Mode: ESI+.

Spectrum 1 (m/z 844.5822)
strong (>30%): 844.582 [precursor]
weak (<5%): 123.041 237.111 [C13H17O4+] 117.093 447.292 209.078 184.072 [C5H15NO4P+] 621.419 197.078 679.463 389.252 137.056 179.066 622.424 [C35H61NO6P+] 505.336 267.120 411.201 211.093 223.094 563.380 425.214 841.587 253.107 [C13H17O5+] 97.066 233.172 842.596 459.217 [C29H31O5+] 513.259 [C26H42O8P+]
Which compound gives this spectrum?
The ion is best explained as C49H83NO8P+. Eluted at 10.3 min.

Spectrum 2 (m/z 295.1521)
strong (>30%): 237.109 [C11H18NaO4+ loss of C3H6O] 123.082 179.067 [C8H12NaO3+] 235.132 [C12H20NaO3+ loss of C2H4O2] 137.096 [C9H13O+] 95.086 [C7H11+] 293.137 235.094 [C11H16NaO4+ loss of C3H8O] 179.106 [C11H15O2+] 295.153 [precursor] 123.043 177.089 [C9H14NaO2+]
medium (5-30%): 109.103 221.116 [C11H18NaO3+ loss of C3H6O2] 293.174 195.099 [C9H16NaO3+] 249.105 181.087 [C10H13O3+] 180.072 167.070 [C9H11O3+] 149.134 233.114 [C12H18NaO3+ loss of C2H6O2] 125.097 [C8H13O+] 205.083 [C10H14NaO3+ loss of C4H10O2] 97.101 [C7H13+] 97.066 183.066
What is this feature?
The ion is C14H24NaO5+. May be an in-source fragment. Eluted at 9.2 min.

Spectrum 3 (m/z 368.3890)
strong (>30%): 368.389 [precursor]
medium (5-30%): 312.327 [C20H42NO+ loss of C4H8] 130.159 [C8H20N+] 256.264 [C16H34NO+]
weak (<5%): 313.330 131.163 366.375 257.266
What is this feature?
Ion C24H50NO+, likely [M+H]+ of C24H49NO; structure open. Likely class: Fatty Acyls. Eluted at 10.5 min.
Possible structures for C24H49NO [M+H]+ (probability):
  N,N-dibutylhexadecanamide, CCCCCCCCCCCCCCCC(=O)N(CCCC)CCCC 0.29
  CCCCCCCCCCCCCCCC(=O)N(CC(C)C)CC(C)C (in silico) 0.10
  not listed 0.61

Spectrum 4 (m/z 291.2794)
strong (>30%): 291.280 [precursor]
medium (5-30%): 109.076 [C6H9N2+]
weak (<5%): 108.070 122.083 [C7H10N2+•] 121.076 [C7H9N2+] 276.256 [C18H32N2+•] 110.080 235.098 263.247 [C17H31N2+ loss of C2H4] 123.085 137.105 274.254 [C19H32N+ loss of NH3] 135.091 [C8H11N2+] 150.115 96.068 235.130 206.175
Identity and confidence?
The ion is C19H35N2+. Eluted at 9.7 min.

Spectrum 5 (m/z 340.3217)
strong (>30%): 88.076 [C4H10NO+] 340.321 [precursor]
medium (5-30%): 95.086 [C7H11+]
weak (<5%): 85.101 [C6H13+]
Best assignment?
Ion C21H42NO2+, likely [M+H]+ of C21H41NO2; structure open. Eluted at 9.2 min.
Possible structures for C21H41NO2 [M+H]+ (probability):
  1-morpholin-4-ylheptadecan-1-one, CCCCCCCCCCCCCCCCC(=O)N1CCOCC1 0.28
  not listed 0.72

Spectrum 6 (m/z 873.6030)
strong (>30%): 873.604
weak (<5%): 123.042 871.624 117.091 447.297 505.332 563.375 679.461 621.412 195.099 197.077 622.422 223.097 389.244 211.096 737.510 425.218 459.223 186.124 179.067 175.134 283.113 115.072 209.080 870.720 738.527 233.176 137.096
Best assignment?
No annotation. Eluted at 10.4 min.

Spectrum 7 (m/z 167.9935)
strong (>30%): 167.994 [precursor] 135.014 [C7H5NS+•] 136.020
medium (5-30%): 124.022 [C6H6NS+ loss of CS] 109.011 [C6H5S+ loss of CHNS] 92.050 [C6H6N+ loss of CS2] 110.017 108.003 123.081 134.009
weak (<5%): 124.085 137.010 65.041
What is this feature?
2-Mercaptobenzothiazole, C7H5NS2, [M+H]+, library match (level 2). SMILES S=c1[nH]c2ccccc2s1 Regioisomers cannot be ruled out by MS2. (Benzothiazoles). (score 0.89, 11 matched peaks). Eluted at 9.4 min.

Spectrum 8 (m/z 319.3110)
strong (>30%): 319.311 [precursor]
medium (5-30%): 109.076 [C6H9N2+] 137.107 [C8H13N2+]
weak (<5%): 290.274 304.289 [C20H36N2+•] 121.076 [C7H9N2+] 135.091 [C8H11N2+] 150.114 149.108 [C9H13N2+] 291.275 136.100 [C8H12N2+•] 122.084 [C7H10N2+•] 108.067 110.080 302.288 163.124 [C10H15N2+] 138.110 305.293 123.086 191.069 164.130
What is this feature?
The ion is C21H39N2+. Eluted at 10.3 min.

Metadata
Source given for the study: food metagenome
Instrument: maXis
Method: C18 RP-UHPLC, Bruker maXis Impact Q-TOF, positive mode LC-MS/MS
Extract: ethanol
Material: food and beverage
Data set: Global Foodomics dataset 3500
Accession: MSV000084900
